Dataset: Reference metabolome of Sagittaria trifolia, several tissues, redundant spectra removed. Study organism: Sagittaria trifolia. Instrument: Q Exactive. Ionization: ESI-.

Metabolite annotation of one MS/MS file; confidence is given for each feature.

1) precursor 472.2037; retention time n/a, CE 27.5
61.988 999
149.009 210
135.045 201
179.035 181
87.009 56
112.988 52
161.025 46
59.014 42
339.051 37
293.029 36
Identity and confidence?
Formula only (level 4): ion C18H34NO13-; adduct uncertain.
Peaks:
  179.035: C9H7O4-
  161.025: C9H5O3-
  149.009: C4H5O6-
  135.045: C8H7O2-
  112.988: C4HO4-
  87.009: C3H3O3-
  59.014: C2H3O2-

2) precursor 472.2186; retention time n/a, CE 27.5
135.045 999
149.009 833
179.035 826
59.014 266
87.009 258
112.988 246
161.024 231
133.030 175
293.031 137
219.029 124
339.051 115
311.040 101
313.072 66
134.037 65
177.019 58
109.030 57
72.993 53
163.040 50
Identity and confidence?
Tentative composition C22H34NO10-.
Peaks:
  219.029: C11H7O5-
  179.035: C9H7O4-
  177.019: C9H5O4-
  163.040: C9H7O3-
  161.024: C9H5O3-
  149.009: C4H5O6-
  135.045: C8H7O2-
  133.030: C8H5O2-
  112.988: C4HO4-
  109.030: C6H5O2-
  87.009: C3H3O3-
  72.993: C2HO3-
  59.014: C2H3O2-

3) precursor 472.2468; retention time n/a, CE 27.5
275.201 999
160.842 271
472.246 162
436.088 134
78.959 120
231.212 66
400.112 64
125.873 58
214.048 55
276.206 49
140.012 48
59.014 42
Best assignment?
lysophosphatidylethanolamine; LPE 18:4; C23H40NO7P; [M-H]-. The chain is known only by its carbons and double bonds.
Peaks:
  472.246: precursor
  275.201: C18H27O2-
  231.212: C17H27-
  214.048: C5H13NO6P-
  140.012: C2H7NO4P-
  78.959: O3P-
  59.014: C2H3O2-

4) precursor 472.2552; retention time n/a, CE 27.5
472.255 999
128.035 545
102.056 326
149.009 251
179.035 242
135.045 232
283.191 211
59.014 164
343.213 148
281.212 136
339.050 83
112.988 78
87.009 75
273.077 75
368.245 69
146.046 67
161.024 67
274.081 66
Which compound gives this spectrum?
Tentative composition C23H38NO9-.
Peaks:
  472.255: precursor
  368.245: C20H34NO5-
  343.213: C18H31O6-
  283.191: C16H27O4-
  281.212: C17H29O3-
  179.035: C9H7O4-
  161.024: C9H5O3-
  149.009: C4H5O6-
  146.046: C5H8NO4-
  135.045: C8H7O2-
  128.035: C5H6NO3-
  112.988: C4HO4-
  102.056: C4H8NO2-
  87.009: C3H3O3-
  59.014: C2H3O2-

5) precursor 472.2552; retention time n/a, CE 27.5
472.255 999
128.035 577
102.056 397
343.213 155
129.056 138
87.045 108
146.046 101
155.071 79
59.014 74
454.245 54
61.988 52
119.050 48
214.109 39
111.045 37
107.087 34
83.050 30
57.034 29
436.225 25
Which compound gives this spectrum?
Tentative composition C23H38NO9-.
Peaks:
  472.255: precursor
  454.245: C23H36NO8-
  343.213: C18H31O6-
  214.109: C10H16NO4-
  155.071: C8H11O3-
  146.046: C5H8NO4-
  129.056: C6H9O3-
  128.035: C5H6NO3-
  119.050: C8H7O-
  111.045: C6H7O2-
  107.087: C8H11-
  102.056: C4H8NO2-
  87.045: C4H7O2-
  83.050: C5H7O-
  59.014: C2H3O2-
  57.034: C3H5O-

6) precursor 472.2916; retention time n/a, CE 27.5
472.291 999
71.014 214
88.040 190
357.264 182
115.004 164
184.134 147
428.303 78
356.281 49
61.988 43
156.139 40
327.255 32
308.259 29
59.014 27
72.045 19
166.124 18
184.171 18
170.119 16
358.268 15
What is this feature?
Tentative composition C24H42NO8-.
Peaks:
  472.291: precursor
  428.303: C23H42NO6-
  357.264: C20H37O5-
  356.281: C20H38NO4-
  327.255: C19H35O4-
  308.259: C19H34NO2-
  184.171: C11H22NO-
  184.134: C10H18NO2-
  170.119: C9H16NO2-
  166.124: C10H16NO-
  156.139: C9H18NO-
  115.004: C4H3O4-
  88.040: C3H6NO2-
  72.045: C3H6NO-
  71.014: C3H3O2-
  59.014: C2H3O2-

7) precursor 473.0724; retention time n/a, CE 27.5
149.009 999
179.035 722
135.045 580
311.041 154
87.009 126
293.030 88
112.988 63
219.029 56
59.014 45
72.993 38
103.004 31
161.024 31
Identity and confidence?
C22H18O12, seen as [M-H]-. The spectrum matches Chicoric acid, O=C(C=Cc1ccc(O)c(O)c1)OC(C(=O)O)C(OC(=O)C=Cc1ccc(O)c(O)c1)C(=O)O (MSI level 2). Class: Organic acids and derivatives > Carboxylic acids and derivatives.
Peaks:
  311.041: C13H11O9- (piece *OC(C(=O)O)C(OC(=O)C=Cc1ccc(O)c(O)c1)C(=O)O)
  293.030: C13H9O8- (piece *C(C(=O)O)C(OC(=O)C=Cc1ccc(O)c(O)c1)C(=O)O)
  219.029: C11H7O5-
  179.035: C9H7O4- caffeate
  161.024: C9H5O3- (piece *C(=O)C=Cc1ccc(O)c(O)c1)
  149.009: C4H5O6-
  135.045: C8H7O2- (piece *C=Cc1ccc(O)c(O)c1)
  112.988: C4HO4-
  103.004: C3H3O4-
  87.009: C3H3O3-
  72.993: C2HO3-
  59.014: C2H3O2- acetate or sugar cross-ring ion

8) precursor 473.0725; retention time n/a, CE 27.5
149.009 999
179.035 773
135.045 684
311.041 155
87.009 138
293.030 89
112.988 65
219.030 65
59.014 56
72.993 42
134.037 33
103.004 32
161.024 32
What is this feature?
Putatively Chicoric acid (C22H18O12, [M-H]-): O=C(C=Cc1ccc(O)c(O)c1)OC(C(=O)O)C(OC(=O)C=Cc1ccc(O)c(O)c1)C(=O)O. (Organic acids and derivatives > Carboxylic acids and derivatives).
Peaks:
  311.041: C13H11O9- (piece *OC(C(=O)O)C(OC(=O)C=Cc1ccc(O)c(O)c1)C(=O)O)
  293.030: C13H9O8- (piece *C(C(=O)O)C(OC(=O)C=Cc1ccc(O)c(O)c1)C(=O)O)
  219.030: C11H7O5-
  179.035: C9H7O4- caffeate
  161.024: C9H5O3- (piece *C(=O)C=Cc1ccc(O)c(O)c1)
  149.009: C4H5O6-
  135.045: C8H7O2- (piece *C=Cc1ccc(O)c(O)c1)
  112.988: C4HO4-
  103.004: C3H3O4-
  87.009: C3H3O3-
  72.993: C2HO3-
  59.014: C2H3O2- acetate or sugar cross-ring ion

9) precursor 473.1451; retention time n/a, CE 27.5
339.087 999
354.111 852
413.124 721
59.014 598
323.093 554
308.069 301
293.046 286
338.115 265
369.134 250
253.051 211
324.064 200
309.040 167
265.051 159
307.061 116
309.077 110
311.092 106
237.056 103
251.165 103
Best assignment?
The ion is C24H25O10-.
Peaks:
  413.124: C22H21O8-
  369.134: C21H21O6-
  354.111: C20H18O6-•
  339.087: C19H15O6-
  338.115: C20H18O5-•
  324.064: C18H12O6-•
  323.093: C19H15O5-
  309.077: C18H13O5-
  309.040: C17H9O6-
  308.069: C18H12O5-•
  307.061: C18H11O5-
  293.046: C17H9O5-
  265.051: C16H9O4-
  253.051: C15H9O4-
  237.056: C15H9O3-
  59.014: C2H3O2-

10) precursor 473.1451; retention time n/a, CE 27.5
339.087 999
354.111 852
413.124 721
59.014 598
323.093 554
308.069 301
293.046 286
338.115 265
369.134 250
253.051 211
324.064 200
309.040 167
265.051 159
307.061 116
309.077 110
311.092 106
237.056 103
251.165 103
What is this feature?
The ion is C24H25O10-.
Peaks:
  413.124: C22H21O8-
  369.134: C21H21O6-
  354.111: C20H18O6-•
  339.087: C19H15O6-
  338.115: C20H18O5-•
  324.064: C18H12O6-•
  323.093: C19H15O5-
  309.077: C18H13O5-
  309.040: C17H9O6-
  308.069: C18H12O5-•
  307.061: C18H11O5-
  293.046: C17H9O5-
  265.051: C16H9O4-
  253.051: C15H9O4-
  237.056: C15H9O3-
  59.014: C2H3O2-

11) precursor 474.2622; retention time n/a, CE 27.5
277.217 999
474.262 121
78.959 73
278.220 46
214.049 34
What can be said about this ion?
[M-H]- of LPE 18:3, C23H42NO7P (rule-based lipid annotation). The chain is known only by its carbons and double bonds.
Peaks:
  474.262: precursor
  277.217: C18H29O2-
  78.959: O3P-

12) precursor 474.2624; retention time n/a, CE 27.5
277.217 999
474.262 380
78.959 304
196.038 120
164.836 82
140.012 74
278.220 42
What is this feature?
[M-H]- of LPE 18:3, C23H42NO7P (rule-based lipid annotation).
Peaks:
  474.262: precursor
  277.217: C18H29O2-
  196.038: C5H11NO5P-
  140.012: C2H7NO4P-
  78.959: O3P-

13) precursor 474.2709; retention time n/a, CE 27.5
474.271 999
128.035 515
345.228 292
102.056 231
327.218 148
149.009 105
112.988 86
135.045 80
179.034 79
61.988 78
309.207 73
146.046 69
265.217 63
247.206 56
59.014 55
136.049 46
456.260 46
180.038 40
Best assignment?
The ion is C23H40NO9-. Class: Carboxylic acids and derivatives.
Peaks:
  474.271: precursor
  456.260: C23H38NO8-
  345.228: C18H33O6-
  327.218: C18H31O5-
  309.207: C18H29O4-
  265.217: C17H29O2-
  179.034: C9H7O4-
  149.009: C4H5O6-
  146.046: C5H8NO4-
  135.045: C8H7O2-
  128.035: C5H6NO3-
  112.988: C4HO4-
  102.056: C4H8NO2-
  59.014: C2H3O2-

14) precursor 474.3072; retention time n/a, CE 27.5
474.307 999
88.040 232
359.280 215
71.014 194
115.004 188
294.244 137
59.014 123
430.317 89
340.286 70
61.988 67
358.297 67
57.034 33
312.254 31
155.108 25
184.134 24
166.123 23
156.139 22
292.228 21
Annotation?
Tentative composition C24H44NO8-.
Peaks:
  474.307: precursor
  430.317: C23H44NO6-
  359.280: C20H39O5-
  358.297: C20H40NO4-
  340.286: C20H38NO3-
  312.254: C18H34NO3-
  294.244: C18H32NO2-
  292.228: C18H30NO2-
  184.134: C10H18NO2-
  166.123: C10H16NO-
  156.139: C9H18NO-
  155.108: C9H15O2-
  115.004: C4H3O4-
  88.040: C3H6NO2-
  71.014: C3H3O2-
  59.014: C2H3O2-
  57.034: C3H5O-

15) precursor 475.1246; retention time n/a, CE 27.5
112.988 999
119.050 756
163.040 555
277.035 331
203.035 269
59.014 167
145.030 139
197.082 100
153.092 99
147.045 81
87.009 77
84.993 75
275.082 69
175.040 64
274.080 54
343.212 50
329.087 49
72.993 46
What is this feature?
Likely formula C23H24O11 ([M-H]-, ion C23H23O11-).
Peaks:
  277.035: C13H9O7-
  203.035: C11H7O4-
  197.082: C10H13O4-
  175.040: C10H7O3-
  163.040: C9H7O3-
  153.092: C9H13O2-
  147.045: C9H7O2-
  145.030: C9H5O2-
  119.050: C8H7O-
  112.988: C4HO4-
  87.009: C3H3O3-
  84.993: C3HO3-
  72.993: C2HO3-
  59.014: C2H3O2-

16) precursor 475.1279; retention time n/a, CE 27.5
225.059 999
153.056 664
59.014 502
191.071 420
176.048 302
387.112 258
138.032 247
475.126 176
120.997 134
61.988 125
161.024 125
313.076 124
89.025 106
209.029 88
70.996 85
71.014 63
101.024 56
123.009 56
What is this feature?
Tentative composition C20H27O11S-.
Peaks:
  475.126: precursor
  387.112: C17H23O8S-
  313.076: C14H17O6S-
  225.059: C11H13O3S-
  209.029: C10H9O3S-
  191.071: C11H11O3-
  176.048: C10H8O3-•
  161.024: C9H5O3-
  153.056: C8H9O3-
  138.032: C7H6O3-•
  120.997: C3H5O3S-
  101.024: C4H5O3-
  89.025: C3H5O3-
  71.014: C3H3O2-
  70.996: C3H3S-
  59.014: C2H3O2-

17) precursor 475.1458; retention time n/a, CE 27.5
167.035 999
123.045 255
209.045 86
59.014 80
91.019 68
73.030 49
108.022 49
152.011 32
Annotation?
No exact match. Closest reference: 1,5-anhydro-2-O-(6-O-benzoyl-alpha-L-galactopyranosyl)-D-glucitol, O=C(OCC1OC(OC2COC(CO)C(O)C2O)C(O)C(O)C1O)c1ccccc1 ([M-H]- 429.1402), shifted by +46.0055 (+CH2O2). 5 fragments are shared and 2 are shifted. That gives C20H28O13 ([M-H]-). The link is tentative.
Peaks:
  167.035: C8H7O4-
  73.030: C3H5O2-
  59.014: C2H3O2-

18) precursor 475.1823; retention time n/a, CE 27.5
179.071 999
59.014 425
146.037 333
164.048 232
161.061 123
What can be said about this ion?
The ion is C21H31O12-.
Peaks:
  179.071: C10H11O3-
  164.048: C9H8O3-•
  161.061: C10H9O2-
  146.037: C9H6O2-•
  59.014: C2H3O2-

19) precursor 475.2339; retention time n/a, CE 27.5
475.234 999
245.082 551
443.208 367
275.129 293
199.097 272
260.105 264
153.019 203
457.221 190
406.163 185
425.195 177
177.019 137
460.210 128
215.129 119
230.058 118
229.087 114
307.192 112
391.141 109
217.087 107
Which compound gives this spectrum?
The ion is C26H35O8-.
Peaks:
  475.234: precursor
  460.210: C25H32O8-•
  443.208: C25H31O7-
  406.163: C21H26O8-•
  391.141: C20H23O8-
  307.192: C18H27O4-
  275.129: C16H19O4-
  260.105: C15H16O4-•
  245.082: C14H13O4-
  230.058: C13H10O4-•
  229.087: C14H13O3-
  217.087: C13H13O3-
  215.129: C11H19O4-
  199.097: C10H15O4-
  177.019: C9H5O4-
  153.019: C7H5O4-

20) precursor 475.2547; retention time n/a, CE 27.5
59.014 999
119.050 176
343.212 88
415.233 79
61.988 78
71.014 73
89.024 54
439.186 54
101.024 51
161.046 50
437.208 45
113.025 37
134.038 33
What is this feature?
The ion is C23H39O10-.
Peaks:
  415.233: C21H35O8-
  343.212: C18H31O6-
  161.046: C6H9O5-
  119.050: C8H7O-
  101.024: C4H5O3-
  89.024: C3H5O3-
  71.014: C3H3O2-
  59.014: C2H3O2-

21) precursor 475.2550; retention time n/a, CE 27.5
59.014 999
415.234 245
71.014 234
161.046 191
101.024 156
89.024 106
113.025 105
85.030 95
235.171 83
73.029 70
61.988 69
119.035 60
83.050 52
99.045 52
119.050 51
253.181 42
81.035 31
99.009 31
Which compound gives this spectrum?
Level 3: related to the [M+CH3COO]- ion of a known compound, CC(O)C=CC1C(C)C(OC2OC(CO)C(O)C(O)C2O)C(O)CC1(C)C, with +C2H2 (+26.0157 Da). (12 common, 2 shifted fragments) Formula C21H36O8, [M+CH3COO]-. Probably C2H2 more (two carbons and a double bond); the site is not known. The link is tentative.
Peaks:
  415.234: C21H35O8-
  253.181: C15H25O3-
  161.046: C6H9O5-
  113.025: C5H5O3-
  101.024: C4H5O3-
  99.045: C5H7O2-
  99.009: C4H3O3-
  89.024: C3H5O3-
  85.030: C4H5O2-
  73.029: C3H5O2-
  71.014: C3H3O2-
  59.014: C2H3O2-

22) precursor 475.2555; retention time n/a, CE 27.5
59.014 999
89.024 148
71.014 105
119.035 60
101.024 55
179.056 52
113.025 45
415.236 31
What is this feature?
The ion is C23H39O10-.
Peaks:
  179.056: C6H11O6-
  119.035: C4H7O4-
  113.025: C5H5O3-
  101.024: C4H5O3-
  89.024: C3H5O3-
  71.014: C3H3O2-
  59.014: C2H3O2-

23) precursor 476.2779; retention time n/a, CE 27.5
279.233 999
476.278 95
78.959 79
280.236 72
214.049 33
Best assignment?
Lipid: LPE 18:2 (C23H44NO7P, [M-H]-).
Peaks:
  476.278: precursor
  279.233: C18H31O2-
  78.959: O3P-

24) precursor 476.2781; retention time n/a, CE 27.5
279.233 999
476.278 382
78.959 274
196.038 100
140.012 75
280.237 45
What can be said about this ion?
Fragments are those of a lysophosphatidylethanolamine. Mass fits LPE 18:2, C23H44NO7P, as [M-H]-. Double-bond position and branching are not determined.
Peaks:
  476.278: precursor
  279.233: C18H31O2-
  196.038: C5H11NO5P-
  140.012: C2H7NO4P-
  78.959: O3P-

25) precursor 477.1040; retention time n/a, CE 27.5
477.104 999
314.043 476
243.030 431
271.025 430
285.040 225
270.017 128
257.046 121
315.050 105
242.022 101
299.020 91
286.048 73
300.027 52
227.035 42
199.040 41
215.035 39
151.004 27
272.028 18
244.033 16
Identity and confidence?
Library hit: Isorhamnetin-3-O-glucoside; C22H22O12; [M-H]-; COc1cc(-c2oc3cc(O)cc(O)c3c(=O)c2OC2OC(CO)C(O)C(O)C2O)ccc1O. Regioisomers cannot be ruled out by MS2. (Phenylpropanoids and polyketides > Flavonoids).
Peaks:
  477.104: precursor
  314.043: C16H10O7-•
  300.027: C15H8O7-•
  285.040: C15H9O6-
  257.046: C14H9O5-
  243.030: C13H7O5-
  227.035: C13H7O4-
  215.035: C12H7O4-
  199.040: C12H7O3-

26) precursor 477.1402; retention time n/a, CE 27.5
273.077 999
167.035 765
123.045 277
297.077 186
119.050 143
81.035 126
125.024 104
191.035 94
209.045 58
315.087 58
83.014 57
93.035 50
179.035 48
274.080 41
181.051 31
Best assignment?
CC(=O)OCC1OC(Oc2cc(O)cc(O)c2C(=O)CCc2ccc(O)cc2)C(O)C(O)C1O or a close isomer (C23H26O11, [M-H]-). Class: Flavonoids.
Candidates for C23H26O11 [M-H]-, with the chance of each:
  CC(=O)OCC1OC(Oc2cc(O)c(C(=O)CCc3ccc(O)cc3)c(O)c2)C(O)C(O)C1O 0.07
  CC(=O)OCC1OC(Oc2cc(O)cc(O)c2C(=O)CCc2ccc(O)cc2)C(O)C(O)C1O 0.05
  none of these 0.88
Peaks:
  315.087: C17H15O6-
  297.077: C17H13O5-
  273.077: C15H13O5-
  209.045: C10H9O5-
  191.035: C10H7O4-
  179.035: C9H7O4-
  167.035: C8H7O4-
  125.024: C6H5O3-
  123.045: C7H7O2-
  119.050: C8H7O-
  93.035: C6H5O-
  83.014: C4H3O2-
  81.035: C5H5O-

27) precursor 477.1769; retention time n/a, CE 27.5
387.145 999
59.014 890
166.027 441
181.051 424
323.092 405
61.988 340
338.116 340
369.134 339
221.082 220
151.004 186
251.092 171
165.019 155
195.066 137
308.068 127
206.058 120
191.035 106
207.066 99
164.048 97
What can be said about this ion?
The ion is C24H29O10-.
Peaks:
  387.145: C21H23O7-
  369.134: C21H21O6-
  338.116: C20H18O5-•
  251.092: C13H15O5-
  221.082: C12H13O4-
  207.066: C11H11O4-
  206.058: C11H10O4-•
  195.066: C10H11O4-
  191.035: C10H7O4-
  181.051: C9H9O4-
  166.027: C8H6O4-•
  165.019: C8H5O4-
  59.014: C2H3O2-

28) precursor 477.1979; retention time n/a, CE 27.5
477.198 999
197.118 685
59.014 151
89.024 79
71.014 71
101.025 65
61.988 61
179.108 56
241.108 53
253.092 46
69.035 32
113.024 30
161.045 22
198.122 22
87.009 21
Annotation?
The ion is C21H33O12-.
Peaks:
  477.198: precursor
  253.092: C9H17O8-
  241.108: C12H17O5-
  197.118: C11H17O3-
  179.108: C11H15O2-
  113.024: C5H5O3-
  101.025: C4H5O3-
  89.024: C3H5O3-
  71.014: C3H3O2-
  69.035: C4H5O-
  59.014: C2H3O2-

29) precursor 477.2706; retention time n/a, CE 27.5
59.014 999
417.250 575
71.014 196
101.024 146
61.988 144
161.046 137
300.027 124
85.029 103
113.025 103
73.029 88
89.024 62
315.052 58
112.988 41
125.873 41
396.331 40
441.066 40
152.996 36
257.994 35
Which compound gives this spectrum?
The ion is C23H41O10-. Class: Prenol lipids.
Peaks:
  417.250: C21H37O8-
  161.046: C6H9O5-
  113.025: C5H5O3-
  112.988: C4HO4-
  101.024: C4H5O3-
  89.024: C3H5O3-
  85.029: C4H5O2-
  73.029: C3H5O2-
  71.014: C3H3O2-
  59.014: C2H3O2-
